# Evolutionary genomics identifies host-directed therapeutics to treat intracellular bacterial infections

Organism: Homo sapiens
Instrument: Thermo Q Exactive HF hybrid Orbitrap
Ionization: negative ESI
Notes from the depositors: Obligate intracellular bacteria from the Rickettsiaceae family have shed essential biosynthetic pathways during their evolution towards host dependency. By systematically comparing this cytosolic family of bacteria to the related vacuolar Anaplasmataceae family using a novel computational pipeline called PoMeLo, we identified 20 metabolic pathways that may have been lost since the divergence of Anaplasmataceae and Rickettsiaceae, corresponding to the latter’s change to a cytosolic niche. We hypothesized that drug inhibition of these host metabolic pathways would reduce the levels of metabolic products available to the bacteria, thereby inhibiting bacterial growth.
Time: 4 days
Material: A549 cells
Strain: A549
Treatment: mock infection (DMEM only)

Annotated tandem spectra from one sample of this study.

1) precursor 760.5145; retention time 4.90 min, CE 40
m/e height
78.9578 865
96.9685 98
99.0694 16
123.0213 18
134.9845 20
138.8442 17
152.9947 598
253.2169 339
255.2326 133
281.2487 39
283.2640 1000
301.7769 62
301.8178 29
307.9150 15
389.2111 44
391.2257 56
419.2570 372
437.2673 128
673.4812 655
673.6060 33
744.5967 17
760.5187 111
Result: Assigned ions: 673.4812 C37H70O8P-, 283.2640 C18H35O2-, 152.9947 C3H6O5P-. Lipid: PS 16:1_18:0 (C40H76NO10P, [M-H]-).

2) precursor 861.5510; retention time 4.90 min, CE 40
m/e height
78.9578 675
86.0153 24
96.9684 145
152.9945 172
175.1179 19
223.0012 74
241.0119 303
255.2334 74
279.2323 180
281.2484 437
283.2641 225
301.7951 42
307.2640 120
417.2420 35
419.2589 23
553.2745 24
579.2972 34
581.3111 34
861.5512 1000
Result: Main product ions: 281.2484 C18H33O2-, 241.0119 C6H10O8P-. phosphatidylinositol; PI 36:2; C45H83O13P; [M-H]-.

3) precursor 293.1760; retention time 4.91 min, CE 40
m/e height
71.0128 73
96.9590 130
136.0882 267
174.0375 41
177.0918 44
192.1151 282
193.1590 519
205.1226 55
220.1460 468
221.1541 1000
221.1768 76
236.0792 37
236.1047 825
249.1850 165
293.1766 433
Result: The ion is best explained as C17H25O4-.

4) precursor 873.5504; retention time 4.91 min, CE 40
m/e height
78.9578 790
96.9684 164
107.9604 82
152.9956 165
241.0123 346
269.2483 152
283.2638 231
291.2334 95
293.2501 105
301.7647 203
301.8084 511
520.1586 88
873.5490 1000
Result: Main product ions: 291.2334 C19H31O2-, 283.2638 C18H35O2-, 269.2483 C17H33O2-, 241.0123 C6H10O8P-, 152.9956 C3H6O5P-. PI 18:0_19:3, C46H83O13P, [M-H]-; phosphatidylinositol by its class-specific fragments.

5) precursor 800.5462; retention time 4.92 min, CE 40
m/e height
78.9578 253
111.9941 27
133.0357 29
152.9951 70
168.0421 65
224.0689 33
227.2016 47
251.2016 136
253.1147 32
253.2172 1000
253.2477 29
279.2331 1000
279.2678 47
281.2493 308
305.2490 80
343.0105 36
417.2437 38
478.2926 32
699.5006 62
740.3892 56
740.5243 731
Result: Main product ions: 740.5243 C41H75NO8P-, 281.2493 C18H33O2-, 279.2331 C18H31O2-, 253.2172 C16H29O2-. [M+HCOO]- of PC 16:1_18:2, C42H78NO8P (rule-based lipid annotation).

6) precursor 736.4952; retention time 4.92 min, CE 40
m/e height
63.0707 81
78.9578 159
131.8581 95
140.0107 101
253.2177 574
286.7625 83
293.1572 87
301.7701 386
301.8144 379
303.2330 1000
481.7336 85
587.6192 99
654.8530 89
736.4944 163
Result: Fragments are those of a phosphatidylethanolamine. Mass fits PE 16:1_20:4, C41H72NO8P, as [M-H]-. Double-bond positions are not determined.

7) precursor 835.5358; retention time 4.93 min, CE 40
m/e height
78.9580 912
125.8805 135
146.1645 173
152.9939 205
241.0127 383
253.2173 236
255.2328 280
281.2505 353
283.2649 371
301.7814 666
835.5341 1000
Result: Fragment formulas: 283.2649 C18H35O2-, 255.2328 C16H31O2-, 253.2173 C16H29O2-, 78.9580 O3P-. Level 3: PI 16:1_18:0 | C43H81O13P | [M-H]-.

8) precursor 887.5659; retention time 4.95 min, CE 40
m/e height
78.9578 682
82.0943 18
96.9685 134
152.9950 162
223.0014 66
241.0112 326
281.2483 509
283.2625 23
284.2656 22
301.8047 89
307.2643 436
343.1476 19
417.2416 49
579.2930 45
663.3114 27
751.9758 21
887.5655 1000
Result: PI 18:1_20:2, C47H85O13P, [M-H]-; phosphatidylinositol by its class-specific fragments.

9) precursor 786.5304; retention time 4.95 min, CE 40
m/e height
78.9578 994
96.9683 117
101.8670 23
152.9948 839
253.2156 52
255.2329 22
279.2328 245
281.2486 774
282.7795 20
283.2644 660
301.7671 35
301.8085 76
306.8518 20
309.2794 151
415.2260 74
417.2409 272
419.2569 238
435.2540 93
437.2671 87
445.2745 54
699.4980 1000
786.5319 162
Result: Main product ions: 699.4980 C39H72O8P-, 281.2486 C18H33O2-, 152.9948 C3H6O5P-. phosphatidylserine; PS 18:1_18:1; C42H78NO10P; [M-H]-. Chain lengths come from the fragments; sn-positions and double-bond positions are open.

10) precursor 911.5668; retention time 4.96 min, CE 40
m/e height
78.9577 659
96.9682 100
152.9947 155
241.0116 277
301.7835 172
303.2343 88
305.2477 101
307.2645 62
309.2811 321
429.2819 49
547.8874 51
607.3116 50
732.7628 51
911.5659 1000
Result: Assigned ions: 241.0116 C6H10O8P-, 152.9947 C3H6O5P-. [M-H]- of PI 40:5, C49H85O13P (rule-based lipid annotation). Sum composition; the individual chains are not resolved.

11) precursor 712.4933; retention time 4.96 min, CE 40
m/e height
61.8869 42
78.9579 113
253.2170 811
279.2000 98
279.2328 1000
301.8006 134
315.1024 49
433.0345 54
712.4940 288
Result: Peaks explained: 279.2328 C18H31O2-, 253.2170 C16H29O2-. Likely formula C39H72NO8P ([M-H]-, ion C39H71NO8P-). Likely class: Glycerophospholipids. (p = 0.99)

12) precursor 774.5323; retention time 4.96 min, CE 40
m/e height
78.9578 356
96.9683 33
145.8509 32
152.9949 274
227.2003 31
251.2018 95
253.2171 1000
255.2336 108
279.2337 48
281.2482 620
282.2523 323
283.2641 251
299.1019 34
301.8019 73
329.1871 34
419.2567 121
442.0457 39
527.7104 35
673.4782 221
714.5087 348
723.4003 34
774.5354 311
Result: Fragment formulas: 281.2482 C18H33O2-, 253.2171 C16H29O2-. Fragments are those of a phosphatidylcholine. Mass fits PC 16:1_16:1, C40H76NO8P, as [M+HCOO]-.

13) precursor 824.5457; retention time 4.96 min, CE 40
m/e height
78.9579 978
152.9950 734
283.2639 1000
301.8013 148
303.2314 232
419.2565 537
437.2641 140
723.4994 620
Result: Fragment formulas: 419.2565 C21H40O6P-, 283.2639 C18H35O2-, 152.9950 C3H6O5P-. [M-H]- of PS 39:4, C45H80NO10P. (p = 0.97)

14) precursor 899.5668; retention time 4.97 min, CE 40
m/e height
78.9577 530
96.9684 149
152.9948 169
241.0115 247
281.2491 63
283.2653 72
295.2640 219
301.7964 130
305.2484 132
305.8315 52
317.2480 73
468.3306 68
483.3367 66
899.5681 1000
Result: Level 3: PI 39:4 | C48H85O13P | [M-H]-.

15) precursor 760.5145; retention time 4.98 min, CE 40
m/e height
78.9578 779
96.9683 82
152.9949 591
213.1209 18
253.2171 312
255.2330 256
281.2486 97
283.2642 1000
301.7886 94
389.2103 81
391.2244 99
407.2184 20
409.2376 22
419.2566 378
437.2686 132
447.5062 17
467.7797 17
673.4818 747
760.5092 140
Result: Fragment formulas: 673.4818 C37H70O8P-, 419.2566 C21H40O6P-, 283.2642 C18H35O2-, 255.2330 C16H31O2-, 253.2171 C16H29O2-, 152.9949 C3H6O5P-. Head-group and chain ions give phosphatidylserine: PS 16:1_18:0, C40H76NO10P, [M-H]-.

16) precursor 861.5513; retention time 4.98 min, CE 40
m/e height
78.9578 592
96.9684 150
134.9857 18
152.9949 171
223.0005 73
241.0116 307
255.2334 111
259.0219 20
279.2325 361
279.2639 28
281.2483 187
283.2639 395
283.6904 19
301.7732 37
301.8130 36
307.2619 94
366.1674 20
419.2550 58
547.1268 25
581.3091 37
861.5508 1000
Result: Fragments are those of a phosphatidylinositol. Mass fits PI 36:2, C45H83O13P, as [M-H]-. Only the total of carbons and double bonds is known.

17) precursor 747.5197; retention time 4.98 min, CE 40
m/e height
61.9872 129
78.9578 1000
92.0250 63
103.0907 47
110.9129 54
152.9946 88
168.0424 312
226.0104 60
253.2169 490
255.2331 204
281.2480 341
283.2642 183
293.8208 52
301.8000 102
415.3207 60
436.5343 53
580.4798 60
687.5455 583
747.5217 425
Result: Fragments: 281.2480 C18H33O2-, 253.2169 C16H29O2-. Level 3: PG 34:1 | C40H77O10P | [M-H]-.

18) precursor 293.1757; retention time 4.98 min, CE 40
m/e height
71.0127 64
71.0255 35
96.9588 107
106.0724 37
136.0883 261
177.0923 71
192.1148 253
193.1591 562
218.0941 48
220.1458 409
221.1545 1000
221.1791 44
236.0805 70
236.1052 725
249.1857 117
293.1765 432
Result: Fragments: 221.1545 C14H21O2-, 193.1591 C13H21O-. The ion is best explained as C17H25O4-.

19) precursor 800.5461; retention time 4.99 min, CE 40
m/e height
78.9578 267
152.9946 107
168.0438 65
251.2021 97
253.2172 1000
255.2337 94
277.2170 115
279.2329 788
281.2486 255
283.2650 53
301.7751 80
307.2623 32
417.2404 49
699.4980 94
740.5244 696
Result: Fragments: 740.5244 C41H75NO8P-, 279.2329 C18H31O2-, 253.2172 C16H29O2-. Lipid: PC 16:1_18:2 (C42H78NO8P, [M+HCOO]-).

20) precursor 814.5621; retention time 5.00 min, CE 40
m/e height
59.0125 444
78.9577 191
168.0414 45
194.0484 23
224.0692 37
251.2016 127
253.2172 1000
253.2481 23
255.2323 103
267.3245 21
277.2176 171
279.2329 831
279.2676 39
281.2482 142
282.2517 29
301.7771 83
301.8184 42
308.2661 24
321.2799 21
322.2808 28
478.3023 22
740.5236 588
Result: Head-group and chain ions give phosphatidylcholine: PC 16:1_18:2, C42H78NO8P, [M+CH3COO]-. Chain lengths come from the fragments; sn-positions and double-bond positions are open.

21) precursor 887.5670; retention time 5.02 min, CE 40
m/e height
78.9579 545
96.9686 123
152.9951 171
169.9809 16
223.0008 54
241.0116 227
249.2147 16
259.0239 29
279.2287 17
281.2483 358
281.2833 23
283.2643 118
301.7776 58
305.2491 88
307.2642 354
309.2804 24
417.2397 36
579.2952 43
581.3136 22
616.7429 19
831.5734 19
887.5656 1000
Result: Assigned ions: 307.2642 C20H35O2-, 281.2483 C18H33O2-, 241.0116 C6H10O8P-. Fragments are those of a phosphatidylinositol. Mass fits PI 18:1_20:2, C47H85O13P, as [M-H]-.

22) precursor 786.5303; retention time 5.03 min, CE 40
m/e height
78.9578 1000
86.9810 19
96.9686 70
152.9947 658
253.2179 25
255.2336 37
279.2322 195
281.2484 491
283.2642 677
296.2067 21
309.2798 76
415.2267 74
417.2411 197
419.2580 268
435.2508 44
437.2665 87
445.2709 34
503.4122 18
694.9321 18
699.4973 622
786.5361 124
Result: Level 3: PS 36:2 | C42H78NO10P | [M-H]-. Only the total of carbons and double bonds is known.

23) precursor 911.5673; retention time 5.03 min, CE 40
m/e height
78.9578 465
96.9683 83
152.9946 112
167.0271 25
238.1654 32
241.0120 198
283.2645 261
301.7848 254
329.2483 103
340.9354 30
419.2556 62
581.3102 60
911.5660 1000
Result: phosphatidylinositol; PI 18:0_22:5; C49H85O13P; [M-H]-.

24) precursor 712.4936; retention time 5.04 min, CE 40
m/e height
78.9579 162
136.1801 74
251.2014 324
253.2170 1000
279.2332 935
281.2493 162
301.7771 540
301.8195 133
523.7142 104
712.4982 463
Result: Likely formula C39H72NO8P ([M-H]-, ion C39H71NO8P-). Likely class: Glycerophospholipids. (p = 0.92)

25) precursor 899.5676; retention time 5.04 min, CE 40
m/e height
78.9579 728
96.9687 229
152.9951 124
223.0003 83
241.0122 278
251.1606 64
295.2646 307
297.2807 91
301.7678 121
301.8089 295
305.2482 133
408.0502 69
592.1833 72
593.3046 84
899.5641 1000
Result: [M-H]- of PI 19:1_20:3, C48H85O13P (rule-based lipid annotation).
